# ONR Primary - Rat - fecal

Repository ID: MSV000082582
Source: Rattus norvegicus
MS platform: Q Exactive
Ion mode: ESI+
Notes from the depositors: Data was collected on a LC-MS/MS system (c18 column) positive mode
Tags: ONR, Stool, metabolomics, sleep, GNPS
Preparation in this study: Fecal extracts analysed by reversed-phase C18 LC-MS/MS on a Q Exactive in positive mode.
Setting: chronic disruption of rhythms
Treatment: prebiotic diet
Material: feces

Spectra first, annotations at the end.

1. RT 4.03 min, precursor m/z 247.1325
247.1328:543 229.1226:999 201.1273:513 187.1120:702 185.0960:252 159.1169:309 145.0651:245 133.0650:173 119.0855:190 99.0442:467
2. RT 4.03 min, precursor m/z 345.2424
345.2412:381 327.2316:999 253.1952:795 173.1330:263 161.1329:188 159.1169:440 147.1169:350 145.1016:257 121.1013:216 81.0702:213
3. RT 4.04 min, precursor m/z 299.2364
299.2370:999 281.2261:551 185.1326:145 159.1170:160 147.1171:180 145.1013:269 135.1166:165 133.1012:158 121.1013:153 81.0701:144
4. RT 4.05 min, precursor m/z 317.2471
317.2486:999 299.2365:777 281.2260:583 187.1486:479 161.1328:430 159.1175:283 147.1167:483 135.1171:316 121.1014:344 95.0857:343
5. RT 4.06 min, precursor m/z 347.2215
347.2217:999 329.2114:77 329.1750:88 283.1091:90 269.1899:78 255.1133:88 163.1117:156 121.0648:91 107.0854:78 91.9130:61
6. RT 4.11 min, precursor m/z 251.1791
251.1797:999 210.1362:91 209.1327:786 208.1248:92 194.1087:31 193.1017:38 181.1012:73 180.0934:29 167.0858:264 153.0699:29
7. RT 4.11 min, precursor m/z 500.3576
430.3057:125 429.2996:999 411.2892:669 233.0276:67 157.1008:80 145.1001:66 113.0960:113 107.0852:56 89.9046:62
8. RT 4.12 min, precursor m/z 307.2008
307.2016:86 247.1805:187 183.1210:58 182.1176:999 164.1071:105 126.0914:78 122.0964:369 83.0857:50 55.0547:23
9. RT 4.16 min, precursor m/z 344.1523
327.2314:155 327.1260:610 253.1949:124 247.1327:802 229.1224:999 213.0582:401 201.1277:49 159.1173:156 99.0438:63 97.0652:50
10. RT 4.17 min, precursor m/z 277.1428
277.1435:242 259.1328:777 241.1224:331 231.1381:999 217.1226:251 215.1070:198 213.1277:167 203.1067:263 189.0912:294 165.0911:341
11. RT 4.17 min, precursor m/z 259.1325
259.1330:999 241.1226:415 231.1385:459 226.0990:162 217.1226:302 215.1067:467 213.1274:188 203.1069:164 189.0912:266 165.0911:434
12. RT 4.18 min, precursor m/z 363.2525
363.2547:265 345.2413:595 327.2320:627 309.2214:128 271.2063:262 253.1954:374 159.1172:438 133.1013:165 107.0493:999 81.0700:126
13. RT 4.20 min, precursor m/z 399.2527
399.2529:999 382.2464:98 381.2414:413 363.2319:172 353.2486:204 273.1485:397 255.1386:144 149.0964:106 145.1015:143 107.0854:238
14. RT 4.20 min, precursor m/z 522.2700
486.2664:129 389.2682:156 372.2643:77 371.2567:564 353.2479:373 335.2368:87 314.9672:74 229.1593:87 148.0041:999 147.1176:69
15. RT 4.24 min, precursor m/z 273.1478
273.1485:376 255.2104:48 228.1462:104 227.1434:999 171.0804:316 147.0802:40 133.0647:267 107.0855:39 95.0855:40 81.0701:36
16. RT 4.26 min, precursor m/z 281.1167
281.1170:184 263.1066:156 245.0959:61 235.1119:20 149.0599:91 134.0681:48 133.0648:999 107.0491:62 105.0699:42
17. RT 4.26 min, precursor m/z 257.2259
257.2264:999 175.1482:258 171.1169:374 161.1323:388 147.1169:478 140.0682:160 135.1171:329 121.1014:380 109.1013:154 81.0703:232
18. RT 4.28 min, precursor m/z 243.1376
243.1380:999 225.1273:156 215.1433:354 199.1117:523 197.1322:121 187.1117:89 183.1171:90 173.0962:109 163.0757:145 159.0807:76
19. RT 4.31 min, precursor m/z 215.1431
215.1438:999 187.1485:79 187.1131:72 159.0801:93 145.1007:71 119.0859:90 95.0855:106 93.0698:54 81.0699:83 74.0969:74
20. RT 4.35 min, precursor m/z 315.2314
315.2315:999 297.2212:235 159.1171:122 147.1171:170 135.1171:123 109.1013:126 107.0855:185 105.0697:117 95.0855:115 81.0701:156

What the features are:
1 (247.1325): The ion is C15H19O3+.
Assigned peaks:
  99.0442 C5H7O2+
  119.0855 C9H11+
  133.0650 C9H9O+
  145.0651 C10H9O+
  159.1169 C12H15+ (C3H4O3 lost)
  185.0960 C13H13O+ (C2H6O2 lost)
  187.1120 C13H15O+ (C2H4O2 lost)
  201.1273 C14H17O+ (CH2O2 lost)
  229.1226 C15H17O2+ (H2O lost)
  247.1328 C15H19O3+ precursor
2 (345.2424): The ion is C22H33O3+. (p = 1.00).
Assigned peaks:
  81.0702 C6H9+
  121.1013 C9H13+
  145.1016 C11H13+
  147.1169 C11H15+
  159.1169 C12H15+
  161.1329 C12H17+
  173.1330 C13H17+
  253.1952 C19H25+ (C3H8O3 lost)
  327.2316 C22H31O2+ (H2O lost)
  345.2412 C22H33O3+ precursor
Structure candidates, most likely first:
  Dinorhyocholic acid, CC(C(=O)O)C1CCC2C3C(O)C(O)C4CC(O)CCC4(C)C3CCC12C as [M+H-2H2O]+, p=0.17
  CC1C(=O)OC2CC3C4CCC5CC6OC6CC5(C)C4CCC3(C)C21 as [M+H]+, p=0.09
  CC1C(=O)OC2CC3C4CCC5CC(O)C(O)CC5(C)C4CCC3(C)C21 as [M+H-H2O]+, p=0.07
  CC(C(=O)O)C1CCC2C3CC(=O)C45CC4CCC5(C)C3CCC12C as [M+H]+, p=0.04
  CC1C(=O)OC2CC3C4CCC5CC(=O)CCC5(C)C4CCC3(C)C21 as [M+H]+, p=0.04
  other, p=0.59
3 (299.2364): The ion is C21H31O+. Class: Steroids and steroid derivatives. (p = 1.00).
Assigned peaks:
  81.0701 C6H9+
  121.1013 C9H13+
  133.1012 C10H13+
  135.1166 C10H15+
  145.1013 C11H13+
  147.1171 C11H15+
  159.1170 C12H15+
  185.1326 C14H17+
  281.2261 C21H29+ (H2O lost)
  299.2370 C21H31O+ precursor
4 (317.2471): C21H33O2+; most likely C21H32O2 as [M+H]+. No structure assigned. Class: Steroids and steroid derivatives. (p = 0.82).
Assigned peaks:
  95.0857 C7H11+
  121.1014 C9H13+
  135.1171 C10H15+
  147.1167 C11H15+
  159.1175 C12H15+
  161.1328 C12H17+
  187.1486 C14H19+
  281.2260 C21H29+ (2 H2O lost)
  299.2365 C21H31O+ (H2O lost)
  317.2486 C21H33O2+ precursor
Structure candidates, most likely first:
  CC(=O)C1=CCC2C3CCC4CC(O)CCC4(C)C3CCC12C as [M+H]+, p=0.23
  CC(=O)C1(O)CCC2C3CCC4CC(O)CCC4(C)C3CCC21C as [M+H-H2O]+, p=0.05
  3alpha,12alpha-Dihydroxy-5beta-pregnan-20-one, CC(=O)C1CCC2C3CCC4CC(O)CCC4(C)C3CC(O)C12C as [M+H-H2O]+, p=0.03
  other, p=0.69
5 (347.2215): The ion is C21H31O4+.
Assigned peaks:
  107.0854 C8H11+
  121.0648 C8H9O+
  163.1117 C11H15O+
  269.1899 C19H25O+ (C2H6O3 lost)
  329.2114 C21H29O3+ (H2O lost)
  347.2217 C21H31O4+ precursor
Structure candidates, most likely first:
  21-hydroxy-5beta-pregnane-3,11,20-trione, CC12CC(=O)C3C(CCC4CC(=O)CCC43C)C1CCC2C(=O)CO as [M+H]+, p=0.14
  Tetrahydrocortisone, CC12CCC(O)CC1CCC1C2C(=O)CC2(C)C1CCC2(O)C(=O)CO as [M+H-H2O]+, p=0.12
  COC(=O)C1CCC2C3CCC4=CC(O)CCC4(C)C3C(=O)CC12C as [M+H]+, p=0.07
  other, p=0.67
6 (251.1791): The ion is C19H23+.
Assigned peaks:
  167.0858 C13H11+ (C6H12 lost)
  181.1012 C14H13+ (C5H10 lost)
  193.1017 C15H13+ (C4H10 lost)
  208.1248 C16H16+•
  209.1327 C16H17+ (C3H6 lost)
  251.1797 C19H23+ precursor
7 (500.3576): C27H50NO7+; most likely C27H46O7 as [M+NH4]+. No structure assigned. Class: Steroids and steroid derivatives.
Assigned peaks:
  107.0852 C8H11+
  113.0960 C7H13O+
  157.1008 C12H13+
  411.2892 C27H39O3+ (H11NO4 lost)
  429.2996 C27H41O4+ (H9NO3 lost)
Structure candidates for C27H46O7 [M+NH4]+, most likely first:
  CC(CCC(O)C(C)C(=O)O)C1CCC2C3C(O)CC4CC(O)CC(O)C4(C)C3CC(O)C12C, p=0.09
  CC(CCC(O)C(C)C(=O)O)C1CCC2C3C(O)C(O)C4CC(O)CCC4(C)C3CC(O)C12C, p=0.06
  other, p=0.85
8 (307.2008): Best ion formula, uncertain: C17H27N2O3+.
Assigned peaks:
  83.0857 C6H11+
  122.0964 C8H12N+
  126.0914 C7H12NO+
  164.1071 C10H14NO+
  182.1176 C10H16NO2+
  247.1805 C15H23N2O+ (C2H4O2 lost)
  307.2016 C17H27N2O3+ precursor
9 (344.1523): The ion is C16H26NO5S+. (p = 0.96).
Assigned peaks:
  97.0652 C6H9O+
  99.0438 C5H7O2+
  159.1173 C12H15+
  201.1277 C14H17O+
  213.0582 C10H13O3S+
  229.1224 C15H17O2+
  247.1327 C15H19O3+ (CH7NO2S lost)
  327.1260 C16H23O5S+ (NH3 lost)
10 (277.1428): C16H21O4+; most likely C16H20O4 as [M+H]+. No structure assigned. (p = 0.85).
Assigned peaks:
  165.0911 C10H13O2+
  189.0912 C12H13O2+ (C4H8O2 lost)
  203.1067 C13H15O2+ (C3H6O2 lost)
  213.1277 C15H17O+ (CH2O2 + H2O lost)
  215.1070 C14H15O2+ (C2H6O2 lost)
  217.1226 C14H17O2+ (C2H4O2 lost)
  231.1381 C15H19O2+ (CH2O2 lost)
  241.1224 C16H17O2+ (2 H2O lost)
  259.1328 C16H19O3+ (H2O lost)
  277.1435 C16H21O4+ precursor
Structure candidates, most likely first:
  CC1=C(C)C(=O)C(CCC2(C)CCC(=O)O2)=C(C)C1=O as [M+H]+, p=0.21
  CC(=CCC1=C(C)C(=O)C(C)=C(C)C1=O)CCC(=O)O as [M+H]+, p=0.16
  Tocopheronic acid, CC1=C(C)C(=O)C(CCC(C)(O)CCC(=O)O)=C(C)C1=O as [M+H-H2O]+, p=0.07
  other, p=0.56
11 (259.1325): The ion is C16H19O3+. (p = 1.00).
Assigned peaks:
  165.0911 C10H13O2+ (C6H6O lost)
  189.0912 C12H13O2+ (C4H6O lost)
  203.1069 C13H15O2+ (C3H4O lost)
  213.1274 C15H17O+ (CH2O2 lost)
  215.1067 C14H15O2+ (C2H4O lost)
  217.1226 C14H17O2+ (C2H2O lost)
  226.0990 C15H14O2+•
  231.1385 C15H19O2+ (CO lost)
  241.1226 C16H17O2+ (H2O lost)
  259.1330 C16H19O3+ precursor
12 (363.2525): The ion is C22H35O4+. Class: Steroids and steroid derivatives. (p = 0.99).
Assigned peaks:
  81.0700 C6H9+
  107.0493 C7H7O+
  133.1013 C10H13+
  159.1172 C12H15+
  253.1954 C19H25+
  271.2063 C19H27O+ (C3H8O3 lost)
  309.2214 C22H29O+ (3 H2O lost)
  327.2320 C22H31O2+ (2 H2O lost)
  363.2547 C22H35O4+ precursor
13 (399.2527): The ion is C25H35O4+. Class: Prenol lipids. (p = 1.00).
Assigned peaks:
  107.0854 C8H11+
  145.1015 C11H13+
  149.0964 C10H13O+
  255.1386 C17H19O2+
  273.1485 C17H21O3+
  353.2486 C24H33O2+ (CH2O2 lost)
  363.2319 C25H31O2+ (2 H2O lost)
  381.2414 C25H33O3+ (H2O lost)
  399.2529 C25H35O4+ precursor
14 (522.2700): No annotation.
15 (273.1478): The ion is C17H21O3+.
Assigned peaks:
  95.0855 C7H11+
  133.0647 C9H9O+
  147.0802 C10H11O+
  171.0804 C12H11O+
  227.1434 C16H19O+ (CH2O2 lost)
  273.1485 C17H21O3+ precursor
16 (281.1167): The ion is C18H17O3+. Class: Furanoid lignans.
Assigned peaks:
  105.0699 C8H9+
  107.0491 C7H7O+
  133.0648 C9H9O+
  149.0599 C9H9O2+
  245.0959 C18H13O+ (2 H2O lost)
  263.1066 C18H15O2+ (H2O lost)
  281.1170 C18H17O3+ precursor
Structure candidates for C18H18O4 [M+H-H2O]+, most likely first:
  Enterolactone, O=C1OCC(Cc2cccc(O)c2)C1Cc1cccc(O)c1, p=0.30
  other, p=0.70
17 (257.2259): The ion is C19H29+. (p = 0.99).
Assigned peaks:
  81.0703 C6H9+
  109.1013 C8H13+
  121.1014 C9H13+
  135.1171 C10H15+
  147.1169 C11H15+
  161.1323 C12H17+ (C7H12 lost)
  171.1169 C13H15+ (C6H14 lost)
  175.1482 C13H19+ (C6H10 lost)
  257.2264 C19H29+ precursor
Structure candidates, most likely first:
  Androstenol, CC12C=CCC1C1CCC3CC(O)CCC3(C)C1CC2 as [M+H-H2O]+, p=0.15
  Androstane-3,17-diol, CC12CCC3C(CCC4CC(O)CCC43C)C1CCC2O as [M+H-2H2O]+, p=0.09
  CC12CCCCC1=CCC1C2CCC2(C)C(O)CCC12 as [M+H-H2O]+, p=0.04
  CC12CCCC1C1=CC=C3CCCCC3(C)C1CC2 as [M+H]+, p=0.04
  other, p=0.68
18 (243.1376): The ion is C16H19O2+.
Assigned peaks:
  159.0807 C11H11O+ (C5H8O lost)
  163.0757 C10H11O2+ (C6H8 lost)
  173.0962 C12H13O+ (C4H6O lost)
  183.1171 C14H15+ (C2H4O2 lost)
  187.1117 C13H15O+ (C3H4O lost)
  197.1322 C15H17+ (CH2O2 lost)
  199.1117 C14H15O+ (C2H4O lost)
  215.1433 C15H19O+ (CO lost)
  225.1273 C16H17O+ (H2O lost)
  243.1380 C16H19O2+ precursor
19 (215.1431): The ion is C15H19O+. (p = 1.00).
Assigned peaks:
  81.0699 C6H9+
  93.0698 C7H9+
  95.0855 C7H11+
  119.0859 C9H11+ (C6H8O lost)
  145.1007 C11H13+ (C4H6O lost)
  159.0801 C11H11O+ (C4H8 lost)
  187.1485 C14H19+ (CO lost)
  215.1438 C15H19O+ precursor
20 (315.2314): The ion is C21H31O2+. (p = 1.00).
Assigned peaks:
  81.0701 C6H9+
  95.0855 C7H11+
  105.0697 C8H9+
  107.0855 C8H11+
  109.1013 C8H13+
  135.1171 C10H15+
  147.1171 C11H15+
  159.1171 C12H15+
  297.2212 C21H29O+ (H2O lost)
  315.2315 C21H31O2+ precursor
